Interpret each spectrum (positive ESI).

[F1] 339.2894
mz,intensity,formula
79.054,8,C6H7+
81.070,37,C6H9+
83.086,44,C6H11+
85.101,9,C6H13+
93.070,17,C7H9+
95.086,38,C7H11+
97.065,9,C6H9O+
97.101,38,C7H13+
107.086,12,C8H11+
109.101,22,C8H13+
111.081,10,C7H11O+
111.117,13,C8H15+
121.101,28,
123.117,11,
125.096,6,C8H13O+
135.117,23,
149.133,11,
163.148,5,C12H19+
247.242,8,C18H31+ (loss of C3H8O3)
265.253,7,C18H33O+ (loss of C3H6O2)
298.274,5,
339.290,100,C21H39O3+ precursor
Identity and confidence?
Ion formula C21H39O3+; adduct and structure open. Likely class: Glycerolipids. (p = 1.00). Retention time: 449 s.

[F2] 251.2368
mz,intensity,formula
79.054,10,C6H7+
81.070,63,C6H9+
83.086,45,C6H11+
93.070,22,C7H9+
95.086,83,C7H11+
97.101,47,C7H13+
104.107,13,
107.086,20,C8H11+
109.101,44,C8H13+
111.081,12,C7H11O+
111.117,18,C8H15+
121.101,40,
123.117,22,
135.117,42,
137.132,14,C10H17+
149.133,23,
151.148,11,C11H19+
163.148,13,C12H19+ (loss of C5H12O)
217.195,14,C16H25+ (loss of CH6O)
233.226,44,C17H29+ (loss of H2O)
234.230,12,
251.237,100,C17H31O+ precursor
What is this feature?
Ion formula C17H31O+; adduct and structure open. (p = 1.00). Retention time: 452 s.

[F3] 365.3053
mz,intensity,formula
79.054,12,C6H7+
81.070,58,C6H9+
83.086,29,C6H11+
91.055,10,C7H7+
93.070,15,C7H9+
95.086,53,C7H11+
97.065,5,C6H9O+
97.101,21,C7H13+
99.080,6,C6H11O+
105.070,9,C8H9+
107.086,13,C8H11+
109.101,29,C8H13+
111.118,6,
119.086,9,C9H11+
121.101,13,
123.117,9,
133.101,11,C10H13+
135.117,10,
147.117,8,C11H15+
161.133,6,C12H17+
291.267,6,C20H35O+ (loss of C3H6O2)
365.305,100,C23H41O3+ precursor
Best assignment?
Ion formula C23H41O3+; adduct and structure open. (p = 1.00). Retention time: 453 s.

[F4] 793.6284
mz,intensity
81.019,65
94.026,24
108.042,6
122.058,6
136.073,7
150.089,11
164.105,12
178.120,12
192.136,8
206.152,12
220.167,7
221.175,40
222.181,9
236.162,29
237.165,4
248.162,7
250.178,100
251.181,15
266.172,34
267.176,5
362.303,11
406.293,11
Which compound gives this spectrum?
Not annotated. Retention time: 459 s.

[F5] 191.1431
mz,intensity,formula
79.054,12,C6H7+
81.070,17,C6H9+
91.054,12,C7H7+
93.070,29,C7H9+ (loss of C6H10O)
94.078,7,
95.086,25,C7H11+ (loss of C6H8O)
97.065,13,C6H9O+ (loss of C7H10)
98.073,8,
105.070,8,C8H9+ (loss of C5H10O)
107.086,30,C8H11+ (loss of C5H8O)
111.081,9,C7H11O+ (loss of C6H8)
117.070,7,C9H9+ (loss of C4H10O)
119.086,8,C9H11+ (loss of C4H8O)
131.086,35,C10H11+ (loss of C3H8O)
133.101,8,C10H13+ (loss of C3H6O)
145.101,9,C11H13+ (loss of C2H6O)
147.117,23,C11H15+ (loss of C2H4O)
149.096,20,C10H13O+ (loss of C3H6)
163.112,9,C11H15O+ (loss of C2H4)
173.133,91,C13H17+ (loss of H2O)
174.136,16,
191.143,100,C13H19O+ precursor
Best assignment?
Ion formula C13H19O+; adduct and structure open. (p = 1.00). Retention time: 459 s.

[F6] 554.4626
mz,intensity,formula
83.086,5,C6H11+
85.101,18,C6H13+
89.060,100,
90.063,5,
91.057,8,
97.101,7,C7H13+
111.117,4,C8H15+
117.091,5,C6H13O2+
133.086,59,
134.089,4,
177.112,19,
223.064,9,
225.043,5,
285.009,6,
299.061,6,
299.294,5,C19H39O2+
327.201,12,C14H31O8+
355.070,9,
371.101,4,
447.347,6,
537.435,10,C29H61O8+ (loss of NH3)
538.439,5,
Which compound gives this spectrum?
Ion C29H64NO8+, likely [M+NH4]+ of C29H60O8; structure open. Likely class: Organooxygen compounds. (p = 0.97). Retention time: 460 s.
Possible structures for C29H60O8 [M+NH4]+ (probability): CCCCCCCCCCCCCCCOCCOCCOCCOCCOCCOCCOCCO, p=0.48 | other, p=0.52

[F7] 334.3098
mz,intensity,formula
79.054,10,C6H7+
81.070,86,C6H9+
83.086,21,C6H11+
93.070,19,C7H9+
95.086,100,C7H11+
96.089,8,
97.101,16,C7H13+
107.086,21,C8H11+
109.101,76,C8H13+
121.101,28,
123.117,44,
133.101,10,C10H13+
135.117,30,
137.132,19,C10H17+
147.117,9,C11H15+
149.133,17,
151.148,8,C11H19+
163.148,12,C12H19+
299.273,10,C22H35+ (loss of H2O + NH3)
317.284,84,C22H37O+ (loss of NH3)
318.287,23,
334.310,39,C22H40NO+ precursor
Annotation?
Ion formula C22H40NO+; adduct and structure open. (p = 1.00). Retention time: 460 s.

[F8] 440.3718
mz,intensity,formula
81.070,2,
83.086,3,
85.029,100,C4H5O2+
86.032,4,
87.044,8,C4H7O2+
95.086,3,
97.101,3,
109.101,2,
121.101,2,
123.117,1,
135.117,1,
144.102,3,
226.253,7,C15H32N+
241.216,5,C15H29O2+
244.263,2,
279.268,10,C19H35O+
280.271,3,
297.278,16,C19H37O2+
298.282,3,
381.300,24,C23H41O4+ (loss of C3H9N)
382.303,7,
440.373,44,C26H50NO4+ precursor
Annotation?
Fragments are those of a acylcarnitine. Mass fits CAR 19:1, C26H49NO4, as [M+H]+. Retention time: 461 s.

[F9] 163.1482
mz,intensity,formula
79.054,16,C6H7+ (loss of C6H12)
81.070,57,C6H9+ (loss of C6H10)
82.073,4,
83.086,7,C6H11+ (loss of C6H8)
91.054,3,C7H7+ (loss of C5H12)
93.070,27,C7H9+ (loss of C5H10)
94.073,2,
95.086,49,C7H11+ (loss of C5H8)
96.089,4,
97.101,2,
105.070,2,
107.086,43,C8H11+ (loss of C4H8)
108.089,4,
109.101,4,C8H13+ (loss of C4H6)
121.101,52,
122.071,2,
122.104,6,
135.117,8,
136.120,1,
147.117,2,
148.087,1,
163.148,100,C12H19+ precursor
Identity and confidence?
Ion formula C12H19+; adduct and structure open. (p = 1.00). Retention time: 464 s.

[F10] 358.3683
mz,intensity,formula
81.070,15,C6H9+
83.086,9,C6H11+
95.086,20,C7H11+
96.089,2,
97.101,8,C7H13+
105.070,3,
109.101,10,C8H13+
111.117,4,
119.086,2,
122.096,2,
123.117,5,
137.132,2,
296.330,4,
310.346,19,C21H44N+ (loss of CH4O2)
311.350,5,
322.347,14,C22H44N+ (loss of 2 H2O)
323.352,4,
340.358,100,C22H46NO+ (loss of H2O)
341.307,2,
341.361,31,
342.363,2,
358.368,35,C22H48NO2+ precursor
Identity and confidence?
Ion C22H48NO2+, likely [M+H]+ of C22H47NO2; structure open. (p = 0.99). Retention time: 464 s.

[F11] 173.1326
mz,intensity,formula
79.054,3,C6H7+ (loss of C7H10)
81.070,4,C6H9+ (loss of C7H8)
91.054,10,C7H7+ (loss of C6H10)
93.070,4,C7H9+ (loss of C6H8)
95.086,2,C7H11+ (loss of C6H6)
104.062,1,
105.070,7,C8H9+ (loss of C5H8)
106.074,1,
107.086,2,
116.053,1,
117.070,9,C9H9+ (loss of C4H8)
118.073,1,
119.086,5,C9H11+ (loss of C4H6)
129.070,1,
131.086,59,C10H11+ (loss of C3H6)
132.089,7,
133.101,2,
145.101,12,C11H13+ (loss of C2H4)
146.104,2,
147.117,1,
171.117,2,
173.133,100,C13H17+ precursor
Which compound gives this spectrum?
Ion formula C13H17+; adduct and structure open. (p = 0.99). Retention time: 465 s.

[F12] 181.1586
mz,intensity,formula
79.054,9,C6H7+
81.070,55,C6H9+
83.086,49,C6H11+ (loss of C6H10O)
85.065,11,C5H9O+ (loss of C7H12)
93.070,19,C7H9+ (loss of C5H12O)
95.086,37,C7H11+ (loss of C5H10O)
97.065,14,C6H9O+ (loss of C6H12)
97.101,25,C7H13+ (loss of C5H8O)
98.073,5,
99.080,5,C6H11O+ (loss of C6H10)
107.086,28,C8H11+ (loss of C4H10O)
109.101,10,C8H13+ (loss of C4H8O)
111.081,24,C7H11O+ (loss of C5H10)
113.964,5,
121.101,37,
123.117,7,
125.096,6,C8H13O+ (loss of C4H8)
135.117,7,
140.068,13,
163.148,77,C12H19+ (loss of H2O)
164.152,14,
181.159,100,C12H21O+ precursor
What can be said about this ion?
Ion formula C12H21O+; adduct and structure open. (p = 1.00). Retention time: 465 s.

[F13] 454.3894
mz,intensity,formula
81.070,3,
83.086,2,
85.029,100,C4H5O2+
86.032,5,
95.086,3,
97.101,2,
107.086,1,
109.101,2,
121.101,2,
123.117,1,
135.117,1,
144.102,4,
149.132,1,
395.316,2,
447.347,3,
454.389,53,C27H52NO4+ precursor
Which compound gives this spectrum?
Fragments are those of a acylcarnitine. Mass fits CAR 20:1, C27H51NO4, as [M+H]+. Retention time: 467 s.

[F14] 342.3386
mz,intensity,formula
76.076,9,C3H10NO+
81.070,46,C6H9+
82.074,8,
83.086,34,C6H11+
85.101,57,C6H13+
86.105,9,
89.060,9,
95.086,76,C7H11+
96.090,9,
97.101,39,C7H13+
109.101,41,C8H13+
111.117,16,C8H15+
121.102,10,
123.117,25,
135.119,11,
282.280,11,
285.283,9,
324.331,22,
325.309,58,C21H41O2+ (loss of NH3)
326.317,13,
326.347,9,
342.342,100,
What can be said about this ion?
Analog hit: Heptadecanoyl Ethanolamide | CCCCCCCCCCCCCCCCC(=O)NCCO | [M+H]+ | delta +28.0313 | +C2H4. Ion C21H44NO2+, neutral C21H43NO2. Probably C2H4 more (chain two carbons longer, or two methyls); the site is not known. The formula is firmer than the structure. Retention time: 471 s.

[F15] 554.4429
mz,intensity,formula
81.070,14,C6H9+
83.086,4,
84.081,5,C5H10N+
95.086,9,C7H11+
102.091,26,C5H12NO+
109.101,5,C8H13+
115.039,6,C5H7O3+
123.117,29,
142.939,7,
264.268,5,C18H34N+
268.263,6,C17H34NO+
283.262,48,C18H35O2+
284.264,14,
286.273,8,C17H36NO2+
297.169,5,C16H25O5+
298.278,7,
300.289,7,C18H38NO2+
312.325,4,C20H42NO+
340.282,4,
340.321,100,C21H42NO2+
341.325,26,
366.336,4,C23H44NO2+
Best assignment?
Ion formula C32H60NO6+; adduct and structure open. Likely class: Fatty Acyls. (p = 0.96). Retention time: 471 s.

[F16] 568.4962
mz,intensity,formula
81.070,33,C6H9+
83.086,21,C6H11+
85.101,19,C6H13+
95.086,47,C7H11+
97.101,17,C7H13+
109.101,25,C8H13+
119.086,19,C9H11+
121.101,9,
123.117,14,
262.252,9,C18H32N+
263.241,11,
280.263,31,C18H34NO+
282.279,16,C18H36NO+
300.289,22,C18H38NO2+
311.258,14,C19H35O3+
312.254,22,C18H34NO3+
312.325,12,C20H42NO+
313.273,100,C19H37O3+
314.276,41,
447.347,10,
549.556,10,
550.498,9,
Identity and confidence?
Ion C34H66NO5+, likely [M+H]+ of C34H65NO5; structure open. (p = 0.93). Retention time: 473 s.

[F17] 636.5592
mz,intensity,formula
81.070,29,C6H9+
83.086,18,C6H11+
95.086,37,C7H11+
97.101,17,C7H13+
107.086,10,C8H11+
109.101,16,C8H13+
121.101,17,
135.117,11,
250.178,100,
251.181,32,
313.273,15,C19H37O3+
337.023,16,
337.273,38,C21H37O3+
338.276,12,
339.289,51,C21H39O3+
340.293,14,
353.188,11,
393.087,10,
525.191,14,
581.257,30,
601.519,23,C39H69O4+ (loss of H2O + NH3)
602.522,13,
What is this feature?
Level 3: DG 18:1_18:2 | C39H70O5 | [M+NH4]+. Retention time: 475 s.

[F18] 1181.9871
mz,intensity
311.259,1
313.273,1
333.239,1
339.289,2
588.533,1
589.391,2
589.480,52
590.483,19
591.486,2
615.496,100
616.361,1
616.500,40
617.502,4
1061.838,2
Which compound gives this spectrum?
No confident match or formula. Retention time: 477 s.

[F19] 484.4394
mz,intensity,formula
81.070,2,
83.086,3,
85.029,100,C4H5O2+
85.101,2,
86.032,5,
95.086,3,
97.101,2,
109.101,2,
144.102,3,
240.232,1,
254.284,5,C17H36N+
257.175,2,
425.363,4,
426.363,1,
447.345,2,
484.436,51,C29H58NO4+ precursor
What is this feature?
Ion formula C29H58NO4+; adduct and structure open. Likely class: Fatty Acyls. (p = 1.00). Retention time: 480 s.

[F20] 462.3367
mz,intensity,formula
81.070,2,
83.086,2,
85.101,3,
89.060,5,
95.085,2,
97.101,2,
109.101,1,
119.086,2,
133.086,3,
194.096,2,
220.112,3,
237.163,2,
269.247,100,C17H33O2+
270.251,21,
271.253,2,
462.336,68,C31H44NO2+ precursor
Annotation?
Ion formula C31H44NO2+; adduct and structure open. (p = 1.00). Retention time: 481 s.
Possible structures for C31H40O2 [M+NH4]+ (probability): Menaquinone-4, CC(C)=CCCC(C)=CCCC(C)=CCCC(C)=CCC1=C(C)C(=O)c2ccccc2C1=O, p=0.14 | other, p=0.86

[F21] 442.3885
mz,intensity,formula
81.070,6,C6H9+
83.086,2,
85.029,100,C4H5O2+
86.032,4,
93.070,2,
95.085,6,C7H11+
107.085,3,
109.101,5,C8H13+
119.086,3,
121.101,3,
123.117,3,
133.102,3,
135.117,2,
137.133,2,
144.102,3,
147.117,2,
149.132,2,
185.153,4,
226.255,2,
383.315,6,C23H43O4+ (loss of C3H9N)
384.323,2,
442.393,55,C26H52NO4+ precursor
Best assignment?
Fragments are those of a acylcarnitine. Mass fits CAR 19:0, C26H51NO4, as [M+H]+. The spectrum gives chain length, not branching or attachment site. Retention time: 482 s.

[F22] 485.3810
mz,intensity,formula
81.070,1,
83.086,1,
85.029,29,C4H5O2+
85.101,1,
86.032,2,
95.085,1,
97.102,1,
109.101,1,
135.117,1,
144.102,1,
240.231,1,
254.284,1,
255.288,1,
257.175,1,
425.363,1,
426.367,1,
447.348,1,
485.381,100,C26H54NaO6+ precursor
What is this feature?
Ion C26H54NaO6+, likely [M+Na]+ of C26H54O6; structure open. Likely class: Organooxygen compounds. This ion alone may not settle the call. (p = 0.92). Retention time: 483 s.

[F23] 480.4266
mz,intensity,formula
81.070,3,
83.086,7,C6H11+
85.029,28,C4H5O2+
85.101,18,C6H13+
89.060,100,
90.063,5,
95.086,3,
97.101,9,C7H13+
107.070,4,
111.117,3,
133.086,56,
134.089,5,
151.097,5,C6H15O4+
172.116,3,
177.112,11,
195.123,4,
239.149,21,C10H23O6+
240.153,3,
313.310,3,
447.346,7,
463.401,22,C26H55O6+ (loss of NH3)
464.402,8,
Annotation?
Ion C26H58NO6+, likely [M+NH4]+ of C26H54O6; structure open. Likely class: Organooxygen compounds. (p = 0.95). Retention time: 484 s.
Possible structures for C26H54O6 [M+NH4]+ (probability): 2-[2-[2-[2-(2-hexadecoxyethoxy)ethoxy]ethoxy]ethoxy]ethanol, CCCCCCCCCCCCCCCCOCCOCCOCCOCCOCCO, p=0.48 | other, p=0.52

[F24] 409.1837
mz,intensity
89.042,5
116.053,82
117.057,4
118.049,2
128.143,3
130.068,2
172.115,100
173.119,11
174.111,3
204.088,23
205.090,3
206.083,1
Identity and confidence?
No annotation. Retention time: 486 s.

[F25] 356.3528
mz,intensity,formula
81.070,14,C6H9+
83.086,10,C6H11+
85.101,12,C6H13+
88.076,4,C4H10NO+
90.091,100,C4H12NO+
91.095,5,
95.086,20,C7H11+
97.101,10,C7H13+
109.101,10,C8H13+
111.117,5,C8H15+
121.103,4,
123.117,6,
267.272,4,
284.294,64,C18H38NO+ (loss of C4H8O)
285.298,16,
296.335,3,
310.346,6,C21H44N+ (loss of CH2O2)
326.341,6,C21H44NO+ (loss of CH2O)
338.342,11,C22H44NO+ (loss of H2O)
339.332,12,
340.359,19,
356.353,68,C22H46NO2+ precursor
What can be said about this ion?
Ion C22H46NO2+, likely [M+H]+ of C22H45NO2; structure open. Likely class: Fatty Acyls. (p = 0.99). Retention time: 488 s.

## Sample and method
Organisms in the study include: Homo sapiens, Propionibacterium acnes
Instrument: Q Exactive
Preparation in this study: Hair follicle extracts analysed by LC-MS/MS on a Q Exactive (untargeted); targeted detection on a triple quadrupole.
Study design: Hair follicle extracts were analysed to detect propimycin, a cyclic peptide potentially produced by Propionibacterium acnes in skin pores. Untargeted LC-MS was combined with targeted analysis. Samples include patient follicle extracts, colony samples, blanks and standards.
Dataset: hair follicles propimycin detection
Tags: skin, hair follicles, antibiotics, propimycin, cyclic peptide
